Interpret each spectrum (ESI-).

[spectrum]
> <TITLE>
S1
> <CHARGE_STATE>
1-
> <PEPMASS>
403.1973
59.014 → 46 (C2H3O2-)
71.014 → 32 (C3H3O2-)
85.030 → 8 (C4H5O2-)
89.025 → 25 (C3H5O3-)
101.025 → 18 (C4H5O3-)
113.025 → 11 (C5H5O3-)
119.035 → 8 (C4H7O4-)
139.077 → 18 (C8H11O2-)
161.046 → 9 (C6H9O5-)
179.108 → 7 (C11H15O2-)
241.145 → 100 (C13H21O4-)
242.148 → 7
306.077 → 9
403.198 → 15 (C19H31O9- precursor)
-> Likely formula C19H32O9 ([M-H]-, ion C19H31O9-). Confidence 0.99. Energy setting: 27.5.

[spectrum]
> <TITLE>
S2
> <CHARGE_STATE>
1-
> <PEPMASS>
403.1974
59.014 → 40 (C2H3O2-)
71.014 → 29 (C3H3O2-)
85.030 → 8 (C4H5O2-)
89.025 → 22 (C3H5O3-)
101.025 → 16 (C4H5O3-)
113.025 → 11 (C5H5O3-)
119.035 → 9 (C4H7O4-)
137.025 → 15 (C7H5O3-)
139.077 → 16 (C8H11O2-)
161.046 → 7 (C6H9O5-)
223.134 → 8 (C13H19O3-)
241.144 → 100 (C13H21O4-)
242.148 → 7
403.197 → 19 (C19H31O9- precursor)
-> Likely formula C19H32O9 ([M-H]-, ion C19H31O9-). Confidence 0.99. Energy setting: 27.5.

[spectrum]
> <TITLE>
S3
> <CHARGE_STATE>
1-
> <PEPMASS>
403.1611
59.014 → 87 (C2H3O2-)
61.988 → 17
71.014 → 16 (C3H3O2-)
89.025 → 10 (C3H5O3-)
190.051 → 12
227.129 → 32 (C12H19O4-)
239.118 → 11
241.109 → 17 (C12H17O5-)
253.062 → 15
283.109 → 40
287.150 → 100 (C14H23O6-)
309.088 → 15
327.099 → 44
371.089 → 46
-> The ion is C18H27O10-. Confidence 0.96. Energy setting: 27.5.

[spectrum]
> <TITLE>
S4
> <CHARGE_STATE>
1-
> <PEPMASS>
405.0497
59.014 → 4 (C2H3O2-)
71.014 → 3
79.957 → 3
89.024 → 2
96.960 → 21 (HO4S-)
101.024 → 3
119.050 → 100 (C8H7O-)
120.054 → 4
163.040 → 61 (C9H7O3-)
164.044 → 3
241.002 → 57 (C6H9O8S-)
242.006 → 2
243.160 → 2
405.049 → 11 (C15H17O11S- precursor)
-> The ion is C15H17O11S-. Confidence 1.00. Energy setting: 27.5.

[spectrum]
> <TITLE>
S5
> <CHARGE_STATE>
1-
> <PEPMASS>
405.1405
59.014 → 29 (C2H3O2-)
61.988 → 29
71.014 → 28 (C3H3O2-)
89.025 → 28 (C3H5O3-)
96.960 → 24
119.050 → 100 (C8H7O-)
163.040 → 63 (C9H7O3-)
165.020 → 25 (C8H5O4-)
177.020 → 36 (C9H5O4-)
179.035 → 42 (C9H7O4-)
180.043 → 29 (C9H8O4-•)
195.066 → 88 (C10H11O4-)
225.077 → 24 (C11H13O5-)
241.002 → 56
-> The ion is C17H25O11-. Confidence 1.00. Energy setting: 27.5.

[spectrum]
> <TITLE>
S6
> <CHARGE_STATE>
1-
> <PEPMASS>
405.1770
59.014 → 32 (C2H3O2-)
71.014 → 5 (C3H3O2-)
89.025 → 3
101.024 → 3
139.113 → 19 (C9H15O-)
181.124 → 10 (C11H17O2-)
183.103 → 23 (C10H15O3-)
199.134 → 3
225.113 → 7 (C12H17O4-)
243.124 → 100 (C12H19O5-)
244.127 → 6
285.135 → 7 (C14H21O6-)
311.104 → 4
345.155 → 6 (C16H25O8-)
-> Likely formula C18H30O10 ([M-H]-, ion C18H29O10-). Confidence 0.97. Energy setting: 27.5.

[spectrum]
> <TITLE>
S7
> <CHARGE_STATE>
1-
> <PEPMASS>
405.2131
59.014 → 58 (C2H3O2-)
69.035 → 10 (C4H5O-)
71.014 → 42 (C3H3O2-)
89.025 → 30 (C3H5O3-)
93.035 → 22 (C6H5O-)
101.025 → 19 (C4H5O3-)
113.025 → 11 (C5H5O3-)
119.035 → 12 (C4H7O4-)
125.025 → 15 (C6H5O3-)
151.004 → 12
242.059 → 14
243.066 → 18
243.123 → 9
405.212 → 100 (C19H33O9- precursor)
-> The ion is C19H33O9-. Confidence 1.00. Energy setting: 27.5.

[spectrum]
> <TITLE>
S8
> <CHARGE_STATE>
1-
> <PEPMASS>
407.2804
59.014 → 1 (C2H3O2-)
61.988 → 1
361.275 → 1 (C23H37O3-)
363.253 → 1
363.291 → 9 (C23H39O3-)
364.294 → 1
389.269 → 1 (C24H37O4-)
407.281 → 100 (C24H39O5- precursor)
-> The ion is C24H39O5-. Confidence 0.99. Energy setting: 27.5.

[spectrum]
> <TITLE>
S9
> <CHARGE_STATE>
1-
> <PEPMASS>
404.1500
58.030 → 10 (C2H4NO-)
74.025 → 19 (C2H4NO2-)
86.025 → 9 (C3H4NO2-)
99.057 → 16 (C4H7N2O-)
128.036 → 49 (C5H6NO3-)
143.046 → 70 (C5H7N2O3-)
160.008 → 22 (C5H6NO3S-)
177.034 → 7
179.046 → 13 (C8H7N2O3-)
210.089 → 11 (C9H12N3O3-)
254.078 → 19 (C10H12N3O5-)
272.089 → 30 (C10H14N3O6-)
288.066 → 9 (C10H14N3O5S-)
306.077 → 100 (C10H16N3O6S-)
-> Likely formula C16H27N3O7S ([M-H]-, ion C16H26N3O7S-). Likely class: Carboxylic acids and derivatives. Confidence 0.98. Energy setting: 27.5.
Chance of each structure for C16H27N3O7S [M-H]-: CCCC(CC=O)SCC(NC(=O)CCC(N)C(=O)O)C(=O)NCC(=O)O 20% | something else 80%

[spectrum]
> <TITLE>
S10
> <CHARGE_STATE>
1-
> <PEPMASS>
403.1251
59.014 → 12 (C2H3O2-)
61.988 → 6
71.014 → 12 (C3H3O2-)
85.030 → 4 (C4H5O2-)
89.025 → 7 (C3H5O3-)
93.035 → 31 (C6H5O-)
101.025 → 8 (C4H5O3-)
113.025 → 5 (C5H5O3-)
125.025 → 4 (C6H5O3-)
137.025 → 86 (C7H5O3-)
169.014 → 5 (C7H5O5-)
179.035 → 7 (C9H7O4-)
239.056 → 4 (C11H11O6-)
403.125 → 100 (C17H23O11- precursor)
-> Likely formula C17H24O11 ([M-H]-, ion C17H23O11-). Confidence 0.99. Energy setting: 27.5.

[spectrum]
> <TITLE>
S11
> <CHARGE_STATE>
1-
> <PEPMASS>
409.1507
59.014 → 21 (C2H3O2-)
61.988 → 17
71.014 → 6 (C3H3O2-)
89.025 → 8 (C3H5O3-)
101.025 → 5 (C4H5O3-)
122.038 → 7
149.025 → 36 (C8H5O3-)
150.032 → 63 (C8H6O3-•)
164.048 → 10 (C9H8O3-•)
165.056 → 100 (C9H9O3-)
195.066 → 24 (C10H11O4-)
286.085 → 8
301.108 → 12 (C17H17O5-)
361.129 → 43 (C19H21O7-)
-> The ion is C20H25O9-. Confidence 1.00. Energy setting: 27.5.

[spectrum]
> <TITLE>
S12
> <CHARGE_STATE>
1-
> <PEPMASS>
407.1097
59.014 → 12 (C2H3O2-)
231.078 → 13 (C12H11N2O3-)
243.041 → 20 (C12H7N2O4-)
244.049 → 14 (C12H8N2O4-•)
257.056 → 19 (C13H9N2O4-)
259.072 → 48 (C13H11N2O4-)
271.072 → 24 (C14H11N2O4-)
274.012 → 19
275.019 → 35 (C13H7O7-)
287.104 → 72 (C15H15N2O4-)
313.083 → 100 (C16H13N2O5-)
331.093 → 56 (C16H15N2O6-)
375.083 → 27 (C17H15N2O8-)
407.110 → 81 (C18H19N2O9- precursor)
-> Likely formula C18H20N2O9 ([M-H]-, ion C18H19N2O9-). Confidence 0.92. Energy setting: 27.5.

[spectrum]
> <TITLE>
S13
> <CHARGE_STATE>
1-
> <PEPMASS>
409.1506
59.014 → 100 (C2H3O2-)
61.988 → 7
71.014 → 12 (C3H3O2-)
89.025 → 8 (C3H5O3-)
101.025 → 9 (C4H5O3-)
113.025 → 6 (C5H5O3-)
125.025 → 10 (C6H5O3-)
149.025 → 11 (C8H5O3-)
150.033 → 48 (C8H6O3-•)
161.046 → 8 (C6H9O5-)
165.056 → 78 (C9H9O3-)
169.015 → 15 (C7H5O5-)
195.066 → 31 (C10H11O4-)
349.187 → 16
-> Likely formula C20H26O9 ([M-H]-, ion C20H25O9-). Confidence 0.94. Energy setting: 27.5.
Chance of each structure for C20H26O9 [M-H]-: COc1cc(C(O)C(CO)Oc2ccc(C(O)C(O)CO)cc2OC)ccc1O 49% | something else 51%

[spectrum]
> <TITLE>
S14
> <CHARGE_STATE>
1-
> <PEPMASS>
407.0986
59.014 → 13 (C2H3O2-)
71.014 → 8 (C3H3O2-)
85.030 → 3 (C4H5O2-)
93.035 → 30 (C6H5O-)
101.025 → 4 (C4H5O3-)
107.014 → 5
123.009 → 14
125.025 → 37 (C6H5O3-)
139.004 → 4
151.004 → 10
168.006 → 3
169.014 → 52 (C7H5O5-)
313.057 → 12 (C13H13O9-)
407.099 → 100 (C19H19O10- precursor)
-> Likely formula C19H20O10 ([M-H]-, ion C19H19O10-). Confidence 0.99. Energy setting: 27.5.

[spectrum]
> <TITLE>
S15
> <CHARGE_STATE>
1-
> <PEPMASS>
405.2132
59.014 → 100 (C2H3O2-)
71.014 → 92 (C3H3O2-)
85.030 → 25 (C4H5O2-)
89.025 → 83 (C3H5O3-)
101.025 → 57 (C4H5O3-)
113.025 → 39 (C5H5O3-)
119.035 → 38 (C4H7O4-)
119.050 → 15 (C8H7O-)
138.069 → 30 (C8H10O2-•)
141.092 → 19 (C8H13O2-)
153.092 → 34 (C9H13O2-)
161.046 → 25 (C6H9O5-)
243.160 → 74 (C13H23O4-)
405.213 → 93 (C19H33O9- precursor)
-> The ion is C19H33O9-. Confidence 1.00. Energy setting: 27.5.

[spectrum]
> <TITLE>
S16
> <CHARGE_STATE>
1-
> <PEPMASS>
405.2133
59.014 → 27 (C2H3O2-)
61.988 → 10
71.014 → 21 (C3H3O2-)
73.030 → 4 (C3H5O2-)
85.030 → 8 (C4H5O2-)
89.025 → 11 (C3H5O3-)
99.009 → 4 (C4H3O3-)
101.025 → 13 (C4H5O3-)
113.025 → 8 (C5H5O3-)
119.035 → 4 (C4H7O4-)
155.145 → 6
199.134 → 14
225.150 → 4 (C13H21O3-)
405.213 → 100 (C19H33O9- precursor)
-> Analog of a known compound (CC(CCC1C(C(=O)O)=CC(=O)CC1(C)C)OC1OC(CO)C(O)C(O)C1O); mass difference +4.0313, +H4. So [M-H]- of C19H34O9. The link is tentative. Energy setting: 27.5.

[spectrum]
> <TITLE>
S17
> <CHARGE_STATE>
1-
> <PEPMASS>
409.2082
59.014 → 100 (C2H3O2-)
71.014 → 32 (C3H3O2-)
85.030 → 9 (C4H5O2-)
89.025 → 37 (C3H5O3-)
101.025 → 24 (C4H5O3-)
101.061 → 7 (C5H9O2-)
113.025 → 14 (C5H5O3-)
119.035 → 13 (C4H7O4-)
161.046 → 10 (C6H9O5-)
165.056 → 6 (C9H9O3-)
179.057 → 11 (C6H11O6-)
349.187 → 53 (C16H29O8-)
350.190 → 6
373.114 → 22
-> The ion is C18H33O10-. Confidence 0.99. Energy setting: 27.5.

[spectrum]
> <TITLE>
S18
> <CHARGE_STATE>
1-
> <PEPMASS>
405.0499
61.988 → 8
79.957 → 3
80.965 → 2
96.960 → 24 (HO4S-)
101.025 → 2
119.050 → 100 (C8H7O-)
120.054 → 4
163.040 → 58 (C9H7O3-)
164.044 → 3
241.002 → 60 (C6H9O8S-)
405.050 → 11 (C15H17O11S- precursor)
-> The ion is C15H17O11S-. Confidence 1.00. Energy setting: 27.5.

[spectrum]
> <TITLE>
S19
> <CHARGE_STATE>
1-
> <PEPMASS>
409.2082
59.014 → 100 (C2H3O2-)
61.988 → 3
71.014 → 9 (C3H3O2-)
85.030 → 4
89.025 → 5 (C3H5O3-)
101.025 → 7 (C4H5O3-)
113.025 → 5 (C5H5O3-)
125.025 → 3
150.033 → 5
161.046 → 9 (C6H9O5-)
165.056 → 8 (C9H9O3-)
169.015 → 4
195.066 → 3
349.187 → 12 (C16H29O8-)
-> The ion is C18H33O10-. Confidence 0.99. Energy setting: 27.5.

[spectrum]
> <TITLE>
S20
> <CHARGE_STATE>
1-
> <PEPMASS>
404.1048
61.988 → 100
119.051 → 5 (C8H7O-)
163.040 → 4
241.003 → 4
-> Level 4: C13H26NO9S2-. Energy setting: 27.5.

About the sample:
Study organism: Quercus aliena var. acutiserrata
Mass spectrometer: Q Exactive
Study: Reference metabolome of Quercus aliena var. acutiserrata, several tissues, redundant spectra removed
